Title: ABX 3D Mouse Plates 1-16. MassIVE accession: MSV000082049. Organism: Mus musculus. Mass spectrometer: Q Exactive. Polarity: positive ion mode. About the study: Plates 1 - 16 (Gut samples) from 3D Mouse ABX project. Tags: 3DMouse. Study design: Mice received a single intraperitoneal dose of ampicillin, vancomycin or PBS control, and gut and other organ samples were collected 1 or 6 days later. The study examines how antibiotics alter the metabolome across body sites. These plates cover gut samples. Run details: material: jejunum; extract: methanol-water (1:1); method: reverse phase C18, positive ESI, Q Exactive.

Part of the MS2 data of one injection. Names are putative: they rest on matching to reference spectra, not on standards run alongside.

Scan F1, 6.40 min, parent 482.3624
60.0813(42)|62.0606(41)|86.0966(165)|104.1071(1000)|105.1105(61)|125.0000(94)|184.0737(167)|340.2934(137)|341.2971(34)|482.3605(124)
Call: Lipid LPC O-16:0 (C24H52NO6P, [M+H]+), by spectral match. The spectrum gives chain length, not branching or attachment site. Class: ether lysophosphatidylcholine.
Peaks:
60.0813 = C3H10N+
86.0966 = C5H12N+
104.1071 = C5H14NO+
125.0000 = C2H6O4P+
184.0737 = C5H15NO4P+
482.3605 = C24H53NO6P+ (precursor)

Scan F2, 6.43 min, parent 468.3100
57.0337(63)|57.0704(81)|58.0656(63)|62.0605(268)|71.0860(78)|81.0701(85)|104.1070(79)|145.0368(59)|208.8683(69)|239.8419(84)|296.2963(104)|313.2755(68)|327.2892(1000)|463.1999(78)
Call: Lipid: LPE 17:0 (C22H46NO7P, [M+H]+).
Peaks:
57.0337 = C3H5O+
57.0704 = C4H9+
58.0656 = C3H8N+
62.0605 = C2H8NO+
71.0860 = C5H11+
81.0701 = C6H9+
296.2963 = C19H38NO+
313.2755 = C19H37O3+
327.2892 = C20H39O3+

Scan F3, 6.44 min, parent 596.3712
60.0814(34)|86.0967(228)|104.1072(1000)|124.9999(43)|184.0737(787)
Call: LPC 24:6, C32H54NO7P, [M+H]+; lysophosphatidylcholine by its class-specific fragments.
Peaks:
86.0967 = C5H12N+
104.1072 = C5H14NO+
124.9999 = C2H6O4P+
184.0737 = C5H15NO4P+

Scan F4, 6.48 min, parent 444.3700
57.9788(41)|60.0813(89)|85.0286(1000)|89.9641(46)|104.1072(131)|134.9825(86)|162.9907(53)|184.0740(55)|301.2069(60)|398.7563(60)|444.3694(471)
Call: Lipid: CAR 18:0;O (C25H49NO5, [M+H]+).
Peaks:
60.0813 = C3H10N+
85.0286 = C4H5O2+
104.1072 = C5H14NO+
444.3694 = C25H50NO5+ (precursor)

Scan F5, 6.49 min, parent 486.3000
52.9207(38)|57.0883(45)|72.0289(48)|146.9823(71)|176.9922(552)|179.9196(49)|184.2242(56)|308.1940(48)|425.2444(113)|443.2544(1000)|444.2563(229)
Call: Unknown.

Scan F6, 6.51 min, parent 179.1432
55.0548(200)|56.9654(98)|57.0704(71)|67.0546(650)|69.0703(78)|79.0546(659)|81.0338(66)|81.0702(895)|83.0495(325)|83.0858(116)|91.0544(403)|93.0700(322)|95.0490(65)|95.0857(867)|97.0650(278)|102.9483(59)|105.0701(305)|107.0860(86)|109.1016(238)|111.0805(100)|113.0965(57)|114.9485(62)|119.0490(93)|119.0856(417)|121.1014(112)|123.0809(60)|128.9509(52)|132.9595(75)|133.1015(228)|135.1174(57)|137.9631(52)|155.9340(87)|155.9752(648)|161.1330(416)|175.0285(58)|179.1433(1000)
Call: Composition C12H19O+; not identified further.
Peaks:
55.0548 = C4H7+
57.0704 = C4H9+
67.0546 = C5H7+
69.0703 = C5H9+
79.0546 = C6H7+
81.0338 = C5H5O+ (loss of C7H14)
81.0702 = C6H9+ (loss of C6H10O)
83.0495 = C5H7O+ (loss of C7H12)
83.0858 = C6H11+ (loss of C6H8O)
91.0544 = C7H7+ (loss of C5H12O)
93.0700 = C7H9+ (loss of C5H10O)
95.0490 = C6H7O+ (loss of C6H12)
95.0857 = C7H11+ (loss of C5H8O)
97.0650 = C6H9O+ (loss of C6H10)
105.0701 = C8H9+ (loss of C4H10O)
107.0860 = C8H11+ (loss of C4H8O)
109.1016 = C8H13+ (loss of C4H6O)
111.0805 = C7H11O+ (loss of C5H8)
113.0965 = C7H13O+ (loss of C5H6)
119.0856 = C9H11+ (loss of C3H8O)
121.1014 = C9H13+ (loss of C3H6O)
123.0809 = C8H11O+ (loss of C4H8)
133.1015 = C10H13+ (loss of C2H6O)
135.1174 = C10H15+ (loss of C2H4O)
161.1330 = C12H17+ (loss of H2O)
179.1433 = C12H19O+ (precursor)

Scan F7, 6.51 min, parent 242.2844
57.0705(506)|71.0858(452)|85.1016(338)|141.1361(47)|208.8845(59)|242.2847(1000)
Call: Composition C16H36N+; not identified further. Likely class: Organonitrogen compounds.
Peaks:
57.0705 = C4H9+
71.0858 = C5H11+
85.1016 = C6H13+
242.2847 = C16H36N+ (precursor)

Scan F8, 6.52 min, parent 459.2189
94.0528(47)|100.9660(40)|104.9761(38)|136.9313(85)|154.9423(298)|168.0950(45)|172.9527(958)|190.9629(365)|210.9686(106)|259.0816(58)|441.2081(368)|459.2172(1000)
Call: Unassigned.

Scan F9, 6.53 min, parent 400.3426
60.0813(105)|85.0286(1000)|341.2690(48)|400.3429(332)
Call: Composition C23H46NO4+; not identified further. Likely class: Fatty Acyls.
Peaks:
60.0813 = C3H10N+
85.0286 = C4H5O2+
341.2690 = C20H37O4+ (loss of C3H9N)
400.3429 = C23H46NO4+ (precursor)

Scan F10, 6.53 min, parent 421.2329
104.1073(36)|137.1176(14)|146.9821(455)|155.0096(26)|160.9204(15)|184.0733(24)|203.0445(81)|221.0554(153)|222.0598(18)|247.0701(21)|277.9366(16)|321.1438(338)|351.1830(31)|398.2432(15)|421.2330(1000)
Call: Likely formula C18H39O7P ([M+Na]+, ion C18H39NaO7P+). Likely class: Organic phosphoric acids and derivatives.
Ranked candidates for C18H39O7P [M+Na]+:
0.17 Tri(butoxyethyl)phosphate, CCCCOCCOP(=O)(OCCOCCCC)OCCOCCCC
0.83 other
Peaks:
146.9821 = C2H5NaO4P+
203.0445 = C6H13NaO4P+
221.0554 = C6H15NaO5P+
247.0701 = C8H17NaO5P+
321.1438 = C12H27NaO6P+
421.2330 = C18H39NaO7P+ (precursor)

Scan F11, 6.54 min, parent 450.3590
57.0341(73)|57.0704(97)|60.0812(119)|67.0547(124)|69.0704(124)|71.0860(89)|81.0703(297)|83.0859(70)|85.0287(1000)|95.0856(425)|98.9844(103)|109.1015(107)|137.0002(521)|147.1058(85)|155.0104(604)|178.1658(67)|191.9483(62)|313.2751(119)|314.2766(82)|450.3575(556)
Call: Composition C27H48NO4+; not identified further. Likely class: Fatty Acyls.
Peaks:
57.0341 = C3H5O+
57.0704 = C4H9+
60.0812 = C3H10N+
67.0547 = C5H7+
69.0704 = C5H9+
71.0860 = C5H11+
81.0703 = C6H9+
83.0859 = C6H11+
85.0287 = C4H5O2+
95.0856 = C7H11+
109.1015 = C8H13+
313.2751 = C19H37O3+
450.3575 = C27H48NO4+ (precursor)

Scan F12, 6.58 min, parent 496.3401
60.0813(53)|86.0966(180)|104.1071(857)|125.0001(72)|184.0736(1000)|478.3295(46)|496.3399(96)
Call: lysophosphatidylcholine; LPC 16:0; C24H50NO7P; [M+H]+.
Peaks:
60.0813 = C3H10N+
86.0966 = C5H12N+
104.1071 = C5H14NO+
125.0001 = C2H6O4P+
184.0736 = C5H15NO4P+
478.3295 = C24H49NO6P+ (loss of H2O)
496.3399 = C24H51NO7P+ (precursor)
